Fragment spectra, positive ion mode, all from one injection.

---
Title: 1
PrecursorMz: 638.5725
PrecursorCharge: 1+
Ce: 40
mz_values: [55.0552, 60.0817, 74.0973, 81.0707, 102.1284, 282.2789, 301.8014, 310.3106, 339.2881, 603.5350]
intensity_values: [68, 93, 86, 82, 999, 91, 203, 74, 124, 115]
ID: Fragments: 81.0707 C6H9+, 55.0552 C4H7+. Composition C39H76NO5+; not identified further. Class: Glycerolipids. Retention time: 8.8 min.

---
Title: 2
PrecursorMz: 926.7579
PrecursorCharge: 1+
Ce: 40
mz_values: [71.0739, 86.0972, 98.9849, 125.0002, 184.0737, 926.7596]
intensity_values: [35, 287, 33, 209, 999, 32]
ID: Fragments: 184.0737 C5H15NO4P+, 125.0002 C2H6O4P+, 86.0972 C5H12N+. phosphatidylcholine; PC 46:2; C54H104NO8P; [M+H]+. Retention time: 8.8 min.

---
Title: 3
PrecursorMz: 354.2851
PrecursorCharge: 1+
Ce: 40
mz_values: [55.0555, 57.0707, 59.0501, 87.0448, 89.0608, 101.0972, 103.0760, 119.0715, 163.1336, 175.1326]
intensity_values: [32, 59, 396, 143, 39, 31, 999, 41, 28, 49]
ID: Fragments: 103.0760 C5H11O2+, 59.0501 C3H7O+. Likely formula C17H36O6 ([M+NH4]+, ion C17H40NO6+). Class: Organooxygen compounds. Retention time: 8.8 min.
Ranked candidates for C17H36O6 [M+NH4]+: 38% CCCCOCCOCCOCOCCOCCOCCCC | 62% none of these

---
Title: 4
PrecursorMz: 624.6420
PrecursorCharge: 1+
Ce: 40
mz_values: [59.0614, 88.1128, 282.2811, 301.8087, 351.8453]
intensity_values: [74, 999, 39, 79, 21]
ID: No confident match or formula. Retention time: 8.8 min.

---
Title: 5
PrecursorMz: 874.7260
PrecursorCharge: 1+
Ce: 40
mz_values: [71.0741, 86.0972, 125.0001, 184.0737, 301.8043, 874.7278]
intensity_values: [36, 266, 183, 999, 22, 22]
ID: Main product ions: 184.0737 C5H15NO4P+, 125.0001 C2H6O4P+, 86.0972 C5H12N+. Level 3: PC 42:0 | C50H100NO8P | [M+H]+. Sum composition; the individual chains are not resolved. Retention time: 8.8 min.

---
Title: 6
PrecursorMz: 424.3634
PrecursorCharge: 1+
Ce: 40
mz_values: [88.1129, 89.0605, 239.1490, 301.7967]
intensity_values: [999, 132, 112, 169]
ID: Composition C22H50NO6+; not identified further. Class: Organooxygen compounds. Retention time: 8.8 min.

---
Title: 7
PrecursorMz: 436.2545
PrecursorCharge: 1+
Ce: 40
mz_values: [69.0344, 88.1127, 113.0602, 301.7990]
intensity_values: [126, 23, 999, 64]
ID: Fragment formulas: 113.0602 C6H9O2+, 69.0344 C4H5O+. Likely formula C20H34O9 ([M+NH4]+, ion C20H38NO9+). Class: Carboxylic acids and derivatives. Retention time: 8.8 min.
Ranked candidates for C20H34O9 [M+NH4]+: 56% C=C(C)C(=O)OCCOCCOCCOCCOCCOCCOC(=O)C(=C)C | 44% none of these

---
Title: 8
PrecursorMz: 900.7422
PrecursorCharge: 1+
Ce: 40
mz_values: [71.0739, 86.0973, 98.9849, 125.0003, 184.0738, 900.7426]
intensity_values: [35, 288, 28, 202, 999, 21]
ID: phosphatidylcholine; PC 44:1; C52H102NO8P; [M+H]+. Sum composition; the individual chains are not resolved. Retention time: 8.8 min.

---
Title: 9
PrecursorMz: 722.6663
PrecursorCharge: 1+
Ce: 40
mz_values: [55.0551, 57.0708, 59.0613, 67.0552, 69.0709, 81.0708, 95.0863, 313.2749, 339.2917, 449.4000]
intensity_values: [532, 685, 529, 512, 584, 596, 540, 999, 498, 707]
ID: Peaks explained: 313.2749 C19H37O3+, 81.0708 C6H9+, 69.0709 C5H9+, 57.0708 C4H9+. Composition C45H88NO5+; not identified further. Class: Glycerolipids. Retention time: 8.9 min.

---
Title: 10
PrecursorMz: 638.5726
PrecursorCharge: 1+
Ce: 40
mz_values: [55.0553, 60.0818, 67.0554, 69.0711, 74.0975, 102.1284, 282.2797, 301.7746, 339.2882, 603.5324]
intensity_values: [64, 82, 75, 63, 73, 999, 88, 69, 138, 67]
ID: Main product ions: 67.0554 C5H7+, 55.0553 C4H7+. Composition C39H76NO5+; not identified further. Class: Glycerolipids. Retention time: 8.9 min.

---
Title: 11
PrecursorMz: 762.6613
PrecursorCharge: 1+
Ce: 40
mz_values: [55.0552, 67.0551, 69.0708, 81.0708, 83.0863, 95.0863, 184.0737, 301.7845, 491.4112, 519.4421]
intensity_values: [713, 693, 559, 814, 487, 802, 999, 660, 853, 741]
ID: Fragments: 491.4112 C31H55O4+, 95.0863 C7H11+, 81.0708 C6H9+, 55.0552 C4H7+. Level 4: C47H88NO6+. Retention time: 8.9 min.

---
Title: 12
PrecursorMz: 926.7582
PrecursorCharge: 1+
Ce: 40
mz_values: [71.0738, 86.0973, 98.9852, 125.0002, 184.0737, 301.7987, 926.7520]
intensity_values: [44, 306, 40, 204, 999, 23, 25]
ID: Peaks explained: 184.0737 C5H15NO4P+, 125.0002 C2H6O4P+, 86.0973 C5H12N+. [M+H]+ of PC 46:2, C54H104NO8P (rule-based lipid annotation). Sum composition; the individual chains are not resolved. Retention time: 8.9 min.

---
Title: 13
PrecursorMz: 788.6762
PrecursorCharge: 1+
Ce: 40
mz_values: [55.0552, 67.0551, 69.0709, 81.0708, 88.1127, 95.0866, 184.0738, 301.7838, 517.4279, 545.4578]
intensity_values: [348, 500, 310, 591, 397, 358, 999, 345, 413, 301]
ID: Peaks explained: 517.4279 C33H57O4+, 95.0866 C7H11+, 88.1127 C5H14N+, 81.0708 C6H9+, 67.0551 C5H7+, 55.0552 C4H7+. Formula only (level 4): ion C49H90NO6+; adduct uncertain. Retention time: 8.9 min.

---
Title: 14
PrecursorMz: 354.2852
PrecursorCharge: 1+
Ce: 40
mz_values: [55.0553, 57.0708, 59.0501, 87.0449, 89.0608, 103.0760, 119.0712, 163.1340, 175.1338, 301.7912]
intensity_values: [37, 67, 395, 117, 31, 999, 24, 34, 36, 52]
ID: Fragments: 103.0760 C5H11O2+, 87.0449 C4H7O2+, 59.0501 C3H7O+, 57.0708 C4H9+. Likely formula C17H36O6 ([M+NH4]+, ion C17H40NO6+). Class: Organooxygen compounds. Retention time: 8.9 min.
Ranked candidates for C17H36O6 [M+NH4]+: 38% CCCCOCCOCCOCOCCOCCOCCCC | 62% none of these

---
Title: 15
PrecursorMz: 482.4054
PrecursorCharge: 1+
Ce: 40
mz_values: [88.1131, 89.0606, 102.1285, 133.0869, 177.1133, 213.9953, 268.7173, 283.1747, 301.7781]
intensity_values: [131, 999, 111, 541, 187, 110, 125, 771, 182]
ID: Likely formula C25H52O7 ([M+NH4]+, ion C25H56NO7+). Class: Organooxygen compounds. Retention time: 8.9 min.
Ranked candidates for C25H52O7 [M+NH4]+: 28% CCCCCCCCCCCCCOCCOCCOCCOCCOCCOCCO | 6% CCCCCCCCCCCC(C)OCCOCCOCCOCCOCCOCCO (in silico) | 66% none of these

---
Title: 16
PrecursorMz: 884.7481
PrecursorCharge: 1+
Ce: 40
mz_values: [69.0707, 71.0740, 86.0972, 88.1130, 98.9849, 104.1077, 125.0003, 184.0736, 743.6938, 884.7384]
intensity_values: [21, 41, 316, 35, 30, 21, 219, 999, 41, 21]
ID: Fragments: 743.6938 C49H91O4+, 184.0736 C5H15NO4P+, 125.0003 C2H6O4P+, 86.0972 C5H12N+. Level 3: PC O-44:2 | C52H102NO7P | [M+H]+. Retention time: 8.9 min.

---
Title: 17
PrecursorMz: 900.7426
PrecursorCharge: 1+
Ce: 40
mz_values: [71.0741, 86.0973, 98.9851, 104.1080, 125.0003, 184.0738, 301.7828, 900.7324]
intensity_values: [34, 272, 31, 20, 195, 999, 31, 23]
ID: Fragments: 184.0738 C5H15NO4P+, 125.0003 C2H6O4P+, 86.0973 C5H12N+. PC 44:1, C52H102NO8P, [M+H]+; phosphatidylcholine by its class-specific fragments. Retention time: 8.9 min.

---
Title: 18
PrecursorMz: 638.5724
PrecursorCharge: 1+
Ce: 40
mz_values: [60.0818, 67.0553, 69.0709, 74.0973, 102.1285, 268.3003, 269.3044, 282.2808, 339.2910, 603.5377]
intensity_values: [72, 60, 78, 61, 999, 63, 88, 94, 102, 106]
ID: Composition C39H76NO5+; not identified further. Class: Glycerolipids. Retention time: 8.9 min.

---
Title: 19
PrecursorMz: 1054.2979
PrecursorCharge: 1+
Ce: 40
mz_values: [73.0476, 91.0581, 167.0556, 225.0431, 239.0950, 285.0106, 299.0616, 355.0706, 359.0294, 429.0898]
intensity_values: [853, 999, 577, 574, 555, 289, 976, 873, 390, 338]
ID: Unassigned. Retention time: 8.9 min.

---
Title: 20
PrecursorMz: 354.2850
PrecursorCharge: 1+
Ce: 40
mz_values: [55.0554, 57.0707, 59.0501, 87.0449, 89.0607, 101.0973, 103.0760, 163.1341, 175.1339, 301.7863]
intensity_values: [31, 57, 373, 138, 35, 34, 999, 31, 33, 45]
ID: Likely formula C17H36O6 ([M+NH4]+, ion C17H40NO6+). Class: Organooxygen compounds. Retention time: 9.0 min.
Ranked candidates for C17H36O6 [M+NH4]+: 38% CCCCOCCOCCOCOCCOCCOCCCC | 62% none of these

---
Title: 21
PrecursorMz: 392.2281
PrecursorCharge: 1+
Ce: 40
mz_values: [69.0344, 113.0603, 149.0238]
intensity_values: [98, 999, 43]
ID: Fragments: 149.0238 C8H5O3+, 113.0603 C6H9O2+, 69.0344 C4H5O+. Likely formula C18H30O8 ([M+NH4]+, ion C18H34NO8+). Retention time: 9.0 min.
Ranked candidates for C18H30O8 [M+NH4]+: 53% C=C(C)C(=O)OCCOCCOCCOCCOCCOC(=O)C(=C)C | 47% none of these

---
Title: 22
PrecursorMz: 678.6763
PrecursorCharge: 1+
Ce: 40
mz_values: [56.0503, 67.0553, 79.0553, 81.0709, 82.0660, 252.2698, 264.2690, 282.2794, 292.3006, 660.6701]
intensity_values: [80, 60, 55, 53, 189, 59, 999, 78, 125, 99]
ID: Assigned ions: 660.6701 C44H86NO2+, 82.0660 C5H8N+, 67.0553 C5H7+, 56.0503 C3H6N+. [M+H]+ of Cer 18:1;O2/26:0, C44H87NO3 (rule-based lipid annotation). Double-bond positions are not determined. Retention time: 9.0 min.

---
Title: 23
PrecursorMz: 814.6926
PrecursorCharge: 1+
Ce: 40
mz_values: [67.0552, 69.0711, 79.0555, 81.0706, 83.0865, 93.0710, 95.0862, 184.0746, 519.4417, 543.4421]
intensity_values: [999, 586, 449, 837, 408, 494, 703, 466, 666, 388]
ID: Fragments: 95.0862 C7H11+, 81.0706 C6H9+, 67.0552 C5H7+. [M+NH4]+ of TG 48:5, C51H88O6 (rule-based lipid annotation). Only the total of carbons and double bonds is known. Retention time: 9.0 min.

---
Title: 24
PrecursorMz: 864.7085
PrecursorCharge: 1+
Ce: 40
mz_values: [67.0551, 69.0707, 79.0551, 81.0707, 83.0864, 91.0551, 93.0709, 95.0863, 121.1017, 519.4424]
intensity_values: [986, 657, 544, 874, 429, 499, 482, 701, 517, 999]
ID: Fragments: 519.4424 C33H59O4+, 95.0863 C7H11+, 81.0707 C6H9+, 79.0551 C6H7+, 69.0707 C5H9+, 67.0551 C5H7+. Tentative composition C55H94NO6+. Retention time: 9.0 min.

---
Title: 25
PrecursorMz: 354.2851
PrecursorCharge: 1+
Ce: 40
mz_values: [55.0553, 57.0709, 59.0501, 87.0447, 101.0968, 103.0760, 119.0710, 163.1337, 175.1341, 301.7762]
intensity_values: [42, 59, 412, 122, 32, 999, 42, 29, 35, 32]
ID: Main product ions: 119.0710 C5H11O3+, 103.0760 C5H11O2+, 87.0447 C4H7O2+, 59.0501 C3H7O+, 57.0709 C4H9+, 55.0553 C4H7+. Likely formula C17H36O6 ([M+NH4]+, ion C17H40NO6+). Class: Organooxygen compounds. Retention time: 9.0 min.
Ranked candidates for C17H36O6 [M+NH4]+: 38% CCCCOCCOCCOCOCCOCCOCCCC | 62% none of these

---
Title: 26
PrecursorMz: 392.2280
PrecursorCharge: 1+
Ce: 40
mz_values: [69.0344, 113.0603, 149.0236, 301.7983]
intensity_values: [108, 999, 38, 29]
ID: Assigned ions: 113.0603 C6H9O2+, 69.0344 C4H5O+. Likely formula C18H30O8 ([M+NH4]+, ion C18H34NO8+). Retention time: 9.0 min.
Ranked candidates for C18H30O8 [M+NH4]+: 53% C=C(C)C(=O)OCCOCCOCCOCCOCCOC(=O)C(=C)C | 47% none of these

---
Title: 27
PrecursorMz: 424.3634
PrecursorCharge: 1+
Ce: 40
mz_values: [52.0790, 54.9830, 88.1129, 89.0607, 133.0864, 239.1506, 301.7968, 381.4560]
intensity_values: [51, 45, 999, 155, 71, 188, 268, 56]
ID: Composition C22H50NO6+; not identified further. Class: Organooxygen compounds. Retention time: 9.1 min.

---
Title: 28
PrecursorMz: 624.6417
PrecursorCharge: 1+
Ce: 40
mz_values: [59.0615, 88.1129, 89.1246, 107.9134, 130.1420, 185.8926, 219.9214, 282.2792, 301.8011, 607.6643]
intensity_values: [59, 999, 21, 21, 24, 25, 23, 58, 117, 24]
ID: Unassigned. Retention time: 9.1 min.

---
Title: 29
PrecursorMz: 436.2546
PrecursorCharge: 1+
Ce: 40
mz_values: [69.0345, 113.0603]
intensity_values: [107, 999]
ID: Main product ions: 113.0603 C6H9O2+, 69.0345 C4H5O+. Likely formula C20H34O9 ([M+NH4]+, ion C20H38NO9+). Class: Carboxylic acids and derivatives. Retention time: 9.1 min.
Ranked candidates for C20H34O9 [M+NH4]+: 56% C=C(C)C(=O)OCCOCCOCCOCCOCCOCCOC(=O)C(=C)C | 44% none of these

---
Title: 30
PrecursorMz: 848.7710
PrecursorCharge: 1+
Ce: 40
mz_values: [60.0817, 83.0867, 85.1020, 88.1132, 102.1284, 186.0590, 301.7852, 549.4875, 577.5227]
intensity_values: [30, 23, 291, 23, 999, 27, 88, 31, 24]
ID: Composition C53H102NO6+; not identified further. Class: Glycerolipids. Retention time: 9.1 min.

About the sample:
Sample origin: Homo sapiens; Rickettsia parkeri
Mass spectrometer: Thermo Q Exactive HF hybrid Orbitrap
Run details: treatment: Rickettsia parkeri infection; strain: A549; material: A549 cells; time: 4 days
Data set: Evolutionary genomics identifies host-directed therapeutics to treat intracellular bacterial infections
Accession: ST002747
